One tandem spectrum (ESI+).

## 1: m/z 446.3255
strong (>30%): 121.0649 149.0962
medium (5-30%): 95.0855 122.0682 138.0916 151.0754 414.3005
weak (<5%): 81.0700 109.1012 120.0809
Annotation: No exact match. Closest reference: FA 18:2 amide of tyramine ([M+H]+ 400.3210), shifted by +46.0055 (+CH2O2). Ion C27H44NO4+, neutral C27H43NO4. The link is tentative. tR 5.4 min.
Peaks:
  m/z 151.0754 C9H11O2+
  m/z 149.0962 C10H13O+
  m/z 138.0916 C8H12NO+
  m/z 121.0649 C8H9O+
  m/z 109.1012 C8H13+
  m/z 95.0855 C7H11+
  m/z 81.0700 C6H9+

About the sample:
Organism or sample type: Mus musculus
Acquired on: Q-Exactive
Preparation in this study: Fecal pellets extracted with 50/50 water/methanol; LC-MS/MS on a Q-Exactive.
Medium: high-fat diet
Extract: 50/50 water/methanol
Genotype: LDLR knockout
Material: feces
Dataset: Mouse Fecal Metabolites
